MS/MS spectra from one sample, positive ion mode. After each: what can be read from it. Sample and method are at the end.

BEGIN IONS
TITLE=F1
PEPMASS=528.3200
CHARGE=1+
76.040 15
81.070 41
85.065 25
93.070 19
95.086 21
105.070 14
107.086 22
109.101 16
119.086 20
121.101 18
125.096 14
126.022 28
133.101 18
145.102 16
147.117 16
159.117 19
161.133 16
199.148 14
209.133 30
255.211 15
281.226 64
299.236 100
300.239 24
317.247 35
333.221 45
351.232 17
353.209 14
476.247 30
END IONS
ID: Ion C27H46NO9+, likely [M+NH4]+ of C27H42O9; structure open. It comes off at 160 s.
Peaks:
  81.070: C6H9+
  85.065: C5H9O+
  93.070: C7H9+
  95.086: C7H11+
  105.070: C8H9+
  107.086: C8H11+
  109.101: C8H13+
  119.086: C9H11+
  121.101: C9H13+
  125.096: C8H13O+
  133.101: C10H13+
  145.102: C11H13+
  147.117: C11H15+
  159.117: C12H15+
  161.133: C12H17+
  199.148: C15H19+
  209.133: C16H17+
  255.211: C19H27+
  281.226: C21H29+
  299.236: C21H31O+
  317.247: C21H33O2+
  333.221: C24H29O+ loss of C3H17NO8
  351.232: C24H31O2+ loss of C3H15NO7

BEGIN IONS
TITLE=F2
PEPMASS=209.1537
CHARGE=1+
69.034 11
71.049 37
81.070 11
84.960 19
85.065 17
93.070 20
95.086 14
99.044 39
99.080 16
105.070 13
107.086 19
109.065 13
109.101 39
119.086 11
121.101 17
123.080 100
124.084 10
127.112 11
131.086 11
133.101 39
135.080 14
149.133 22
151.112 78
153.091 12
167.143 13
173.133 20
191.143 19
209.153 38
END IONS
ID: Ion formula C13H21O2+; adduct and structure open. It comes off at 132 s.
Peaks:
  69.034: C4H5O+ loss of C9H16O
  71.049: C4H7O+ loss of C9H14O
  81.070: C6H9+ loss of C7H12O2
  85.065: C5H9O+ loss of C8H12O
  93.070: C7H9+ loss of C6H12O2
  95.086: C7H11+ loss of C6H10O2
  99.044: C5H7O2+ loss of C8H14
  99.080: C6H11O+ loss of C7H10O
  105.070: C8H9+ loss of C5H12O2
  107.086: C8H11+ loss of C5H10O2
  109.065: C7H9O+ loss of C6H12O
  109.101: C8H13+ loss of C5H8O2
  119.086: C9H11+ loss of C4H10O2
  121.101: C9H13+ loss of C4H8O2
  123.080: C8H11O+ loss of C5H10O
  127.112: C8H15O+ loss of C5H6O
  131.086: C10H11+ loss of C3H10O2
  133.101: C10H13+ loss of C3H8O2
  135.080: C9H11O+ loss of C4H10O
  149.133: C11H17+ loss of C2H4O2
  151.112: C10H15O+ loss of C3H6O
  153.091: C9H13O2+ loss of C4H8
  167.143: C11H19O+ loss of C2H2O
  173.133: C13H17+ loss of 2 H2O
  191.143: C13H19O+ loss of H2O
  209.153: precursor

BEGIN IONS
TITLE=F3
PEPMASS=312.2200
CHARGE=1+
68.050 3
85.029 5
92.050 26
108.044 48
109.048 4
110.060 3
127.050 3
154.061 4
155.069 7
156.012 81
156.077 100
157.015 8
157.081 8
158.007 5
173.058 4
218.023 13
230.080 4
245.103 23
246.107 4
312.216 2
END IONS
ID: No confident match or formula. It comes off at 154 s.

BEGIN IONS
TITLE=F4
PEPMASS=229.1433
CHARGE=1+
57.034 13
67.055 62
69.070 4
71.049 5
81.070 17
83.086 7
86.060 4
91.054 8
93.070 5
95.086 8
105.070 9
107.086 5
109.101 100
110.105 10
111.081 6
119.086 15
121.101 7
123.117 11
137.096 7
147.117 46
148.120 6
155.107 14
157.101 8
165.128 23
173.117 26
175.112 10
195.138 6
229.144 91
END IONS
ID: Ion formula C12H21O4+; adduct and structure open. It comes off at 169 s.
Peaks:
  57.034: C3H5O+ loss of C9H16O3
  67.055: C5H7+ loss of C7H14O4
  69.070: C5H9+ loss of C7H12O4
  71.049: C4H7O+ loss of C8H14O3
  81.070: C6H9+ loss of C6H12O4
  83.086: C6H11+ loss of C6H10O4
  91.054: C7H7+ loss of C5H14O4
  93.070: C7H9+ loss of C5H12O4
  95.086: C7H11+ loss of C5H10O4
  105.070: C8H9+ loss of C4H12O4
  107.086: C8H11+ loss of C4H10O4
  109.101: C8H13+ loss of C4H8O4
  111.081: C7H11O+ loss of C5H10O3
  119.086: C9H11+ loss of C3H10O4
  121.101: C9H13+ loss of C3H8O4
  123.117: C9H15+ loss of C3H6O4
  137.096: C9H13O+ loss of C3H8O3
  147.117: C11H15+ loss of CH6O4
  155.107: C9H15O2+ loss of C3H6O2
  157.101: C12H13+ loss of H8O4
  165.128: C11H17O+ loss of CH2O2 + H2O
  173.117: C9H17O3+ loss of C3H4O
  175.112: C12H15O+ loss of 3 H2O
  229.144: precursor

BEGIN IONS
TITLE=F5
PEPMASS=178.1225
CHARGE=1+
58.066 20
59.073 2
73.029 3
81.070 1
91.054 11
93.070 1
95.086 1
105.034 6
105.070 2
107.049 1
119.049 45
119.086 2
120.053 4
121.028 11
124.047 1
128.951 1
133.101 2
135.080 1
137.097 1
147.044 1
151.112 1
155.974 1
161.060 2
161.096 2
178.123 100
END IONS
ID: Ion formula C11H16NO+; adduct and structure open. It comes off at 152 s.
Ranked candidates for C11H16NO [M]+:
  trimethyl(phenacyl)azanium, C[N+](C)(C)CC(=O)c1ccccc1 (0.22)
  (2-formylphenyl)methyl-trimethylazanium, C[N+](C)(C)Cc1ccccc1C=O (0.06)
  (3-formylphenyl)methyl-trimethylazanium, C[N+](C)(C)Cc1cccc(C=O)c1 (0.05)
  other (0.67)
Peaks:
  58.066: C3H8N+ loss of C8H8O
  91.054: C7H7+ loss of C4H9NO
  105.034: C7H5O+ loss of C4H11N
  119.049: C8H7O+ loss of C3H9N
  119.086: C9H11+ loss of C2H5NO
  133.101: C10H13+ loss of CH3NO
  178.123: precursor

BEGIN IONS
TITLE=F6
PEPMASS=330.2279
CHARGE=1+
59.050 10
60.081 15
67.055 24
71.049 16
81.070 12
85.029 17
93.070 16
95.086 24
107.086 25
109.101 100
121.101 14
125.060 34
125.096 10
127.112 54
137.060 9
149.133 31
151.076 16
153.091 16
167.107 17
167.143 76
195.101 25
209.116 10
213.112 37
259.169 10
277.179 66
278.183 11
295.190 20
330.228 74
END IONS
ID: Ion formula C17H32NO5+; adduct and structure open. It comes off at 149 s.
Peaks:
  59.050: C3H7O+
  67.055: C5H7+
  71.049: C4H7O+
  81.070: C6H9+
  85.029: C4H5O2+
  93.070: C7H9+
  95.086: C7H11+
  107.086: C8H11+
  109.101: C8H13+
  121.101: C9H13+
  125.060: C7H9O2+
  125.096: C8H13O+
  127.112: C8H15O+
  137.060: C8H9O2+ loss of C9H23NO3
  149.133: C11H17+ loss of C6H15NO5
  151.076: C9H11O2+ loss of C8H21NO3
  153.091: C9H13O2+ loss of C8H19NO3
  167.107: C10H15O2+ loss of C7H17NO3
  167.143: C11H19O+ loss of C6H13NO4
  213.112: C11H17O4+ loss of C6H15NO
  259.169: C17H23O2+ loss of H9NO3
  277.179: C17H25O3+ loss of 2 H2O + NH3
  295.190: C17H27O4+ loss of H2O + NH3
  330.228: precursor

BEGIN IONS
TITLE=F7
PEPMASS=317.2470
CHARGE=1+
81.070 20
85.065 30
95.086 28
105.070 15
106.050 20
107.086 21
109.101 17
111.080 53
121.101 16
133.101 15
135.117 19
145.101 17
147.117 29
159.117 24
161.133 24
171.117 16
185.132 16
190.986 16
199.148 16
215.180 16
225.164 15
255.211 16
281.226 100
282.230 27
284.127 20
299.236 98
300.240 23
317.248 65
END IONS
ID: Tentative: pregnenolone (C21H32O2, [M+H]+), CC(=O)C1CCC2C3CC=C4CC(O)CCC4(C)C3CCC12C, or a close isomer. It comes off at 174 s.
Peaks:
  81.070: C6H9+
  85.065: C5H9O+
  95.086: C7H11+
  105.070: C8H9+
  107.086: C8H11+
  109.101: C8H13+
  121.101: C9H13+ loss of C12H20O2
  133.101: C10H13+ loss of C11H20O2
  135.117: C10H15+ loss of C11H18O2
  145.101: C11H13+ loss of C10H20O2
  147.117: C11H15+ loss of C10H18O2
  159.117: C12H15+ loss of C9H18O2
  161.133: C12H17+ loss of C9H16O2
  171.117: C13H15+ loss of C8H18O2
  185.132: C14H17+ loss of C7H16O2
  199.148: C15H19+ loss of C6H14O2
  215.180: C16H23+ loss of C5H10O2
  255.211: C19H27+ loss of C2H6O2
  281.226: C21H29+ loss of 2 H2O
  299.236: C21H31O+ loss of H2O
  317.248: precursor

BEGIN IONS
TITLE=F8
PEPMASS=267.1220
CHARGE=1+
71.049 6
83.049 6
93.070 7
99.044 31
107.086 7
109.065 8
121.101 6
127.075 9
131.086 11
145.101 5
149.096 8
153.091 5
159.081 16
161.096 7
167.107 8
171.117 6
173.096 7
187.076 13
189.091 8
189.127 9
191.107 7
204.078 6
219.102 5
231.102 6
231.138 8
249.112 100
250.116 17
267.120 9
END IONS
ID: Ion formula C14H19O5+; adduct and structure open. It comes off at 127 s.
Peaks:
  71.049: C4H7O+ loss of C10H12O4
  83.049: C5H7O+ loss of C9H12O4
  93.070: C7H9+ loss of C7H10O5
  99.044: C5H7O2+ loss of C9H12O3
  107.086: C8H11+ loss of C6H8O5
  109.065: C7H9O+ loss of C7H10O4
  121.101: C9H13+ loss of C5H6O5
  127.075: C7H11O2+ loss of C7H8O3
  131.086: C10H11+ loss of C4H8O5
  145.101: C11H13+ loss of C3H6O5
  149.096: C10H13O+ loss of C4H6O4
  153.091: C9H13O2+ loss of C5H6O3
  159.081: C11H11O+ loss of C3H8O4
  161.096: C11H13O+ loss of C3H6O4
  167.107: C10H15O2+ loss of C4H4O3
  171.117: C13H15+ loss of CH4O5
  173.096: C12H13O+ loss of C2H6O4
  187.076: C12H11O2+ loss of C2H8O3
  189.091: C12H13O2+ loss of C2H6O3
  189.127: C13H17O+ loss of CH2O4
  191.107: C12H15O2+ loss of C2H4O3
  219.102: C13H15O3+ loss of CH4O2
  231.102: C14H15O3+ loss of 2 H2O
  249.112: C14H17O4+ loss of H2O
  267.120: precursor

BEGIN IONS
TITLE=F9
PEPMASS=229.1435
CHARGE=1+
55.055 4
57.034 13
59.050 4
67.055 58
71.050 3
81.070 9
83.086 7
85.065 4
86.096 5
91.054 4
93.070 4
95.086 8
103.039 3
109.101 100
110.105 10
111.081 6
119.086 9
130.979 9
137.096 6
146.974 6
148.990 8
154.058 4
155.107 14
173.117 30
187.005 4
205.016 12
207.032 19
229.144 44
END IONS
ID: Ion C12H21O4+, likely [M+H]+ of C12H20O4; structure open. It comes off at 181 s.
Peaks:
  57.034: C3H5O+ loss of C9H16O3
  67.055: C5H7+ loss of C7H14O4
  81.070: C6H9+ loss of C6H12O4
  83.086: C6H11+ loss of C6H10O4
  85.065: C5H9O+ loss of C7H12O3
  95.086: C7H11+ loss of C5H10O4
  109.101: C8H13+ loss of C4H8O4
  111.081: C7H11O+ loss of C5H10O3
  119.086: C9H11+ loss of C3H10O4
  137.096: C9H13O+ loss of C3H8O3
  155.107: C9H15O2+ loss of C3H6O2
  173.117: C9H17O3+ loss of C3H4O
  229.144: precursor

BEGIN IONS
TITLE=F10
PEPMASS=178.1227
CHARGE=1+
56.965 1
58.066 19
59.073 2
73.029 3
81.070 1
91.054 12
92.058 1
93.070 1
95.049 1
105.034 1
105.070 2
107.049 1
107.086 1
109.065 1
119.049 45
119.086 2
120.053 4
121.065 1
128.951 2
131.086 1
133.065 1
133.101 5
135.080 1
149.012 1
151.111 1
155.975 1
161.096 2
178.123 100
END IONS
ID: Ion formula C11H16NO+; adduct and structure open. It comes off at 127 s.
Ranked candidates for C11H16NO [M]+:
  (2-formylphenyl)methyl-trimethylazanium, C[N+](C)(C)Cc1ccccc1C=O (0.16)
  trimethyl(phenacyl)azanium, C[N+](C)(C)CC(=O)c1ccccc1 (0.09)
  (3-formylphenyl)methyl-trimethylazanium, C[N+](C)(C)Cc1cccc(C=O)c1 (0.06)
  other (0.69)
Peaks:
  58.066: C3H8N+ loss of C8H8O
  91.054: C7H7+ loss of C4H9NO
  119.049: C8H7O+ loss of C3H9N
  119.086: C9H11+ loss of C2H5NO
  133.101: C10H13+ loss of CH3NO
  161.096: C11H13O+ loss of NH3
  178.123: precursor

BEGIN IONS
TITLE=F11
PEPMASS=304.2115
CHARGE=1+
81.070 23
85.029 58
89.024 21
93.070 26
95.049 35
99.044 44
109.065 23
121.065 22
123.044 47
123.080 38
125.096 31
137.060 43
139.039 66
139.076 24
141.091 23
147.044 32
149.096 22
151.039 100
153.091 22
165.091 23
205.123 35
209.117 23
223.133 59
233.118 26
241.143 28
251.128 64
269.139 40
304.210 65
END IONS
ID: acylcarnitine; CAR 8:0;O; C15H29NO5; [M+H]+. It comes off at 108 s.
Peaks:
  81.070: C6H9+
  85.029: C4H5O2+
  89.024: C3H5O3+
  93.070: C7H9+
  95.049: C6H7O+
  99.044: C5H7O2+
  109.065: C7H9O+ loss of C8H21NO4
  121.065: C8H9O+ loss of C7H21NO4
  123.044: C7H7O2+ loss of C8H23NO3
  123.080: C8H11O+ loss of C7H19NO4
  125.096: C8H13O+ loss of C7H17NO4
  137.060: C8H9O2+ loss of C7H21NO3
  139.039: C7H7O3+ loss of C8H23NO2
  139.076: C8H11O2+ loss of C7H19NO3
  141.091: C8H13O2+ loss of C7H17NO3
  147.044: C9H7O2+ loss of C6H23NO3
  149.096: C10H13O+ loss of C5H17NO4
  151.039: C8H7O3+ loss of C7H23NO2
  153.091: C9H13O2+ loss of C6H17NO3
  165.091: C10H13O2+ loss of C5H17NO3
  205.123: C13H17O2+ loss of C2H13NO3
  209.117: C12H17O3+ loss of C3H13NO2
  223.133: C13H19O3+ loss of C2H11NO2
  241.143: C13H21O4+ loss of C2H9NO
  304.210: precursor

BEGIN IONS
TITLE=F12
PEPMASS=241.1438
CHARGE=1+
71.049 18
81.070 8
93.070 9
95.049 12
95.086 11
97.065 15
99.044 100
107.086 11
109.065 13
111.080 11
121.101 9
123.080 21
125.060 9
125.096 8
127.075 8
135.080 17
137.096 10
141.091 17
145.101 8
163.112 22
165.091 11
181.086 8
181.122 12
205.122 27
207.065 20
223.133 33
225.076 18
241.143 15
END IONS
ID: Ion formula C13H21O4+; adduct and structure open. It comes off at 115 s.
Peaks:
  71.049: C4H7O+ loss of C9H14O3
  81.070: C6H9+ loss of C7H12O4
  93.070: C7H9+ loss of C6H12O4
  95.049: C6H7O+ loss of C7H14O3
  95.086: C7H11+ loss of C6H10O4
  97.065: C6H9O+ loss of C7H12O3
  99.044: C5H7O2+ loss of C8H14O2
  107.086: C8H11+ loss of C5H10O4
  109.065: C7H9O+ loss of C6H12O3
  111.080: C7H11O+ loss of C6H10O3
  121.101: C9H13+ loss of C4H8O4
  123.080: C8H11O+ loss of C5H10O3
  125.060: C7H9O2+ loss of C6H12O2
  125.096: C8H13O+ loss of C5H8O3
  127.075: C7H11O2+ loss of C6H10O2
  135.080: C9H11O+ loss of C4H10O3
  137.096: C9H13O+ loss of C4H8O3
  141.091: C8H13O2+ loss of C5H8O2
  145.101: C11H13+ loss of C2H8O4
  163.112: C11H15O+ loss of C2H6O3
  165.091: C10H13O2+ loss of C3H8O2
  181.086: C10H13O3+ loss of C3H8O
  181.122: C11H17O2+ loss of C2H4O2
  205.122: C13H17O2+ loss of 2 H2O
  223.133: C13H19O3+ loss of H2O
  241.143: precursor

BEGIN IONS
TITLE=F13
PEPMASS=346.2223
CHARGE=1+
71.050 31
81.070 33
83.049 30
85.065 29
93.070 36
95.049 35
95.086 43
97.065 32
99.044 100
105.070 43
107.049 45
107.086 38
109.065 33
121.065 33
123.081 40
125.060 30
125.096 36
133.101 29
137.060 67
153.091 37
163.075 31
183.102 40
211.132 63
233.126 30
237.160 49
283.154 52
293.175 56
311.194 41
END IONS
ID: Ion formula C17H32NO6+; adduct and structure open. It comes off at 138 s.
Peaks:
  71.050: C4H7O+
  81.070: C6H9+
  83.049: C5H7O+
  85.065: C5H9O+
  93.070: C7H9+
  95.049: C6H7O+
  95.086: C7H11+
  97.065: C6H9O+
  99.044: C5H7O2+
  105.070: C8H9+
  107.049: C7H7O+
  107.086: C8H11+
  109.065: C7H9O+
  121.065: C8H9O+
  123.081: C8H11O+
  125.060: C7H9O2+
  125.096: C8H13O+
  133.101: C10H13+
  137.060: C8H9O2+
  153.091: C9H13O2+ loss of C8H19NO4
  163.075: C10H11O2+ loss of C7H21NO4
  183.102: C10H15O3+ loss of C7H17NO3
  211.132: C12H19O3+ loss of C5H13NO3
  283.154: C15H23O5+ loss of C2H9NO
  293.175: C17H25O4+ loss of 2 H2O + NH3

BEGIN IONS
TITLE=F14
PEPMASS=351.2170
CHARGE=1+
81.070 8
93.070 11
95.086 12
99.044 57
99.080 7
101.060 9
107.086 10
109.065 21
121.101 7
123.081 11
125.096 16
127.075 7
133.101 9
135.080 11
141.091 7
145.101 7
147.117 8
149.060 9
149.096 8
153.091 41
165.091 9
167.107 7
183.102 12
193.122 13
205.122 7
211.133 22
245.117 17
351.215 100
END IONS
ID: Ion formula C20H31O5+; adduct and structure open. It comes off at 158 s.
Peaks:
  81.070: C6H9+
  93.070: C7H9+
  95.086: C7H11+
  99.044: C5H7O2+
  99.080: C6H11O+
  101.060: C5H9O2+
  107.086: C8H11+
  109.065: C7H9O+
  121.101: C9H13+
  123.081: C8H11O+
  125.096: C8H13O+
  127.075: C7H11O2+
  133.101: C10H13+
  135.080: C9H11O+
  141.091: C8H13O2+
  145.101: C11H13+
  147.117: C11H15+
  149.060: C9H9O2+
  149.096: C10H13O+
  153.091: C9H13O2+ loss of C11H18O3
  165.091: C10H13O2+ loss of C10H18O3
  167.107: C10H15O2+ loss of C10H16O3
  183.102: C10H15O3+ loss of C10H16O2
  193.122: C12H17O2+ loss of C8H14O3
  205.122: C13H17O2+ loss of C7H14O3
  211.133: C12H19O3+ loss of C8H12O2
  351.215: precursor

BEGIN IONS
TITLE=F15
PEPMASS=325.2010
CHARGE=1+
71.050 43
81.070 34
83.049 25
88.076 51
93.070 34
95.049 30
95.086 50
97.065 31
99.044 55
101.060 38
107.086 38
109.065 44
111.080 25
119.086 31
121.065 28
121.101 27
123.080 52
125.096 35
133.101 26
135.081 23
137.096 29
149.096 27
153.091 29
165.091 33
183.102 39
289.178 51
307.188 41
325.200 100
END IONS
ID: Ion formula C18H29O5+; adduct and structure open. It comes off at 158 s.
Peaks:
  71.050: C4H7O+
  81.070: C6H9+
  83.049: C5H7O+
  93.070: C7H9+
  95.049: C6H7O+
  95.086: C7H11+
  97.065: C6H9O+
  99.044: C5H7O2+
  101.060: C5H9O2+
  107.086: C8H11+
  109.065: C7H9O+
  111.080: C7H11O+
  119.086: C9H11+
  121.065: C8H9O+
  121.101: C9H13+
  123.080: C8H11O+
  125.096: C8H13O+
  133.101: C10H13+ loss of C8H16O5
  135.081: C9H11O+ loss of C9H18O4
  137.096: C9H13O+ loss of C9H16O4
  149.096: C10H13O+ loss of C8H16O4
  153.091: C9H13O2+ loss of C9H16O3
  165.091: C10H13O2+ loss of C8H16O3
  183.102: C10H15O3+ loss of C8H14O2
  289.178: C18H25O3+ loss of 2 H2O
  325.200: precursor

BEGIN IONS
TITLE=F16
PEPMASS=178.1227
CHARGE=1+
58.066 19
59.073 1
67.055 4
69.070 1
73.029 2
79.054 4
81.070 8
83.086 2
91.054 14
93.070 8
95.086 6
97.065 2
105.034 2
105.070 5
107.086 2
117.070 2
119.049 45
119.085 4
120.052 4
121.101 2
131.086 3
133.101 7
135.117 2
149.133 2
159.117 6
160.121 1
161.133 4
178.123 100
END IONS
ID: Ion formula C11H16NO+; adduct and structure open. It comes off at 177 s.
Ranked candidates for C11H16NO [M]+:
  (2-formylphenyl)methyl-trimethylazanium, C[N+](C)(C)Cc1ccccc1C=O (0.16)
  trimethyl(phenacyl)azanium, C[N+](C)(C)CC(=O)c1ccccc1 (0.09)
  (3-formylphenyl)methyl-trimethylazanium, C[N+](C)(C)Cc1cccc(C=O)c1 (0.06)
  other (0.69)
Peaks:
  58.066: C3H8N+ loss of C8H8O
  67.055: C5H7+ loss of C6H9NO
  79.054: C6H7+ loss of C5H9NO
  81.070: C6H9+ loss of C5H7NO
  83.086: C6H11+ loss of C5H5NO
  91.054: C7H7+ loss of C4H9NO
  93.070: C7H9+ loss of C4H7NO
  95.086: C7H11+ loss of C4H5NO
  105.070: C8H9+ loss of C3H7NO
  107.086: C8H11+ loss of C3H5NO
  117.070: C9H9+ loss of C2H7NO
  119.049: C8H7O+ loss of C3H9N
  119.085: C9H11+ loss of C2H5NO
  131.086: C10H11+ loss of CH5NO
  133.101: C10H13+ loss of CH3NO
  135.117: C10H15+ loss of HNCO
  178.123: precursor

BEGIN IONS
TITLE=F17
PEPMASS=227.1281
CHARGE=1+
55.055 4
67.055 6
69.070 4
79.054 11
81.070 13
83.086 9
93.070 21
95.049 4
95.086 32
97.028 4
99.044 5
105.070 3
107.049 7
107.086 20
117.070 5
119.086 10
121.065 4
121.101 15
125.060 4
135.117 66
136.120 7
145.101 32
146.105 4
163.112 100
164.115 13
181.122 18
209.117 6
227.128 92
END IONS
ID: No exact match. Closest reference: Dodecanedioic acid, O=C(O)CCCCCCCCCCC(=O)O ([M+H]+ 231.1591), shifted by -4.0313 (-H4). So [M+H]+ of C12H18O4. The scaffold is a hypothesis. It comes off at 162 s.
Peaks:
  55.055: C4H7+ loss of C8H12O4
  67.055: C5H7+ loss of C7H12O4
  69.070: C5H9+ loss of C7H10O4
  79.054: C6H7+ loss of C6H12O4
  81.070: C6H9+ loss of C6H10O4
  83.086: C6H11+ loss of C6H8O4
  93.070: C7H9+ loss of C5H10O4
  95.049: C6H7O+ loss of C6H12O3
  95.086: C7H11+ loss of C5H8O4
  97.028: C5H5O2+ loss of C7H14O2
  105.070: C8H9+ loss of C4H10O4
  107.049: C7H7O+ loss of C5H12O3
  107.086: C8H11+ loss of C4H8O4
  117.070: C9H9+ loss of C3H10O4
  119.086: C9H11+ loss of C3H8O4
  121.065: C8H9O+ loss of C4H10O3
  121.101: C9H13+ loss of C3H6O4
  125.060: C7H9O2+ loss of C5H10O2
  135.117: C10H15+ loss of C2H4O4
  145.101: C11H13+ loss of CH6O4
  163.112: C11H15O+ loss of CH2O2 + H2O
  181.122: C11H17O2+ loss of CH2O2
  209.117: C12H17O3+ loss of H2O
  227.128: precursor

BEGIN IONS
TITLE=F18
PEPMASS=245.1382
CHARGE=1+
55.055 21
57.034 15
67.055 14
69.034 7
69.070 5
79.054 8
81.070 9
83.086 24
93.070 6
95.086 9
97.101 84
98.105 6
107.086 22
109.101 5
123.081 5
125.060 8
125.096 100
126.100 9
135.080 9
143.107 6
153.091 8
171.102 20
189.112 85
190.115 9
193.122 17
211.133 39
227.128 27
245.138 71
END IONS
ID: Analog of Diethyl 2-methyl-3-oxosuccinate (CCOC(=O)C(=O)C(C)C(=O)OCC); mass difference +42.0470, +C3H6. Formula C12H20O5, [M+H]+. The link is tentative. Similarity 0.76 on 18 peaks. It comes off at 131 s.
Peaks:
  55.055: C4H7+ loss of C8H14O5
  57.034: C3H5O+ loss of C9H16O4
  67.055: C5H7+ loss of C7H14O5
  69.034: C4H5O+ loss of C8H16O4
  69.070: C5H9+ loss of C7H12O5
  79.054: C6H7+ loss of C6H14O5
  81.070: C6H9+ loss of C6H12O5
  83.086: C6H11+ loss of C6H10O5
  93.070: C7H9+ loss of C5H12O5
  97.101: C7H13+ loss of C5H8O5
  107.086: C8H11+ loss of C4H10O5
  109.101: C8H13+ loss of C4H8O5
  125.096: C8H13O+ loss of C4H8O4
  135.080: C9H11O+ loss of C3H10O4
  153.091: C9H13O2+ loss of C3H8O3
  171.102: C9H15O3+ loss of C3H6O2
  189.112: C9H17O4+ loss of C3H4O
  245.138: precursor

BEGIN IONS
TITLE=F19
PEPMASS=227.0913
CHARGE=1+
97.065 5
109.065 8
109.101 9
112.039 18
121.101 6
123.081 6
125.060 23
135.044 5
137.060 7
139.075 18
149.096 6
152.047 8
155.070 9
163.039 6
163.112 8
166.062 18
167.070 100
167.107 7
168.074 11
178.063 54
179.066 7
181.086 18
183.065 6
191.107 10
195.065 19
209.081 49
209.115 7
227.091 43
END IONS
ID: Ion formula C11H15O5+; adduct and structure open. It comes off at 103 s.
Peaks:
  97.065: C6H9O+ loss of C5H6O4
  109.065: C7H9O+ loss of C4H6O4
  109.101: C8H13+ loss of C3H2O5
  121.101: C9H13+ loss of C2H2O5
  123.081: C8H11O+ loss of C3H4O4
  125.060: C7H9O2+ loss of C4H6O3
  135.044: C8H7O2+ loss of C3H8O3
  137.060: C8H9O2+ loss of C3H6O3
  139.075: C8H11O2+ loss of C3H4O3
  149.096: C10H13O+ loss of CH2O4
  155.070: C8H11O3+ loss of C3H4O2
  163.039: C9H7O3+ loss of C2H8O2
  166.062: C9H10O3+•
  167.070: C9H11O3+ loss of C2H4O2
  178.063: C10H10O3+•
  181.086: C10H13O3+ loss of CH2O2
  183.065: C9H11O4+ loss of C2H4O
  195.065: C10H11O4+ loss of CH4O
  209.081: C11H13O4+ loss of H2O
  227.091: precursor

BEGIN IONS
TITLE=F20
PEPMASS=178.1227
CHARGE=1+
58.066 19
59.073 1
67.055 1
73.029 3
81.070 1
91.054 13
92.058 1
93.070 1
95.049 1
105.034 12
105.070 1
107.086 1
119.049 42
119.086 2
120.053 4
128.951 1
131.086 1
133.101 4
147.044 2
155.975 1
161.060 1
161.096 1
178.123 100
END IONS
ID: Ion formula C11H16NO+; adduct and structure open. It comes off at 165 s.
Ranked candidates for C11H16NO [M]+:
  (2-formylphenyl)methyl-trimethylazanium, C[N+](C)(C)Cc1ccccc1C=O (0.16)
  trimethyl(phenacyl)azanium, C[N+](C)(C)CC(=O)c1ccccc1 (0.09)
  (3-formylphenyl)methyl-trimethylazanium, C[N+](C)(C)Cc1cccc(C=O)c1 (0.06)
  other (0.69)
Peaks:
  58.066: C3H8N+ loss of C8H8O
  91.054: C7H7+ loss of C4H9NO
  105.034: C7H5O+ loss of C4H11N
  119.049: C8H7O+ loss of C3H9N
  119.086: C9H11+ loss of C2H5NO
  133.101: C10H13+ loss of CH3NO
  178.123: precursor

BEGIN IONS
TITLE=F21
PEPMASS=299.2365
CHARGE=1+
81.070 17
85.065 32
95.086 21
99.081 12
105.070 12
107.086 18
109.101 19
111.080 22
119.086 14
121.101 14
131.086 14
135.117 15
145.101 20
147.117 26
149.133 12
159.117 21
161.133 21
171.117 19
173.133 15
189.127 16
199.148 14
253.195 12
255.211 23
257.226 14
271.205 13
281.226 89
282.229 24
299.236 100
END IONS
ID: Ion formula C21H31O+; adduct and structure open. It comes off at 173 s.
Peaks:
  81.070: C6H9+
  85.065: C5H9O+
  95.086: C7H11+
  99.081: C6H11O+
  105.070: C8H9+ loss of C13H22O
  107.086: C8H11+ loss of C13H20O
  109.101: C8H13+ loss of C13H18O
  111.080: C7H11O+ loss of C14H20
  119.086: C9H11+ loss of C12H20O
  121.101: C9H13+ loss of C12H18O
  131.086: C10H11+ loss of C11H20O
  135.117: C10H15+ loss of C11H16O
  145.101: C11H13+ loss of C10H18O
  147.117: C11H15+ loss of C10H16O
  149.133: C11H17+ loss of C10H14O
  159.117: C12H15+ loss of C9H16O
  161.133: C12H17+ loss of C9H14O
  171.117: C13H15+ loss of C8H16O
  173.133: C13H17+ loss of C8H14O
  189.127: C13H17O+ loss of C8H14
  199.148: C15H19+ loss of C6H12O
  253.195: C19H25+ loss of C2H6O
  255.211: C19H27+ loss of C2H4O
  257.226: C19H29+ loss of C2H2O
  271.205: C19H27O+ loss of C2H4
  281.226: C21H29+ loss of H2O
  299.236: precursor

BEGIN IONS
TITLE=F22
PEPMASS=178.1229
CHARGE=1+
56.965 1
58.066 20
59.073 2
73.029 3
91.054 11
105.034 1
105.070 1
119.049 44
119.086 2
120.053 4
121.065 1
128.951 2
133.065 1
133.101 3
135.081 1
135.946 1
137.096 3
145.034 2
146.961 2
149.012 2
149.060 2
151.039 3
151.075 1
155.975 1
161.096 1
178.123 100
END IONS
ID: Ion formula C11H16NO+; adduct and structure open. It comes off at 105 s.
Ranked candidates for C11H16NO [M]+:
  (2-formylphenyl)methyl-trimethylazanium, C[N+](C)(C)Cc1ccccc1C=O (0.16)
  trimethyl(phenacyl)azanium, C[N+](C)(C)CC(=O)c1ccccc1 (0.09)
  (3-formylphenyl)methyl-trimethylazanium, C[N+](C)(C)Cc1cccc(C=O)c1 (0.06)
  other (0.69)
Peaks:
  58.066: C3H8N+ loss of C8H8O
  91.054: C7H7+ loss of C4H9NO
  119.049: C8H7O+ loss of C3H9N
  119.086: C9H11+ loss of C2H5NO
  133.101: C10H13+ loss of CH3NO
  137.096: C9H13O+ loss of C2H3N
  178.123: precursor

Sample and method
Organism or sample type: Homo sapiens
Mass spectrometer: Q Exactive
Material: feces
Extract: ethanol-water (9:1)
Time: day 2
Method: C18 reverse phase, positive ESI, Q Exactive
Tags: SEED, untargeted metabolomics, fecal
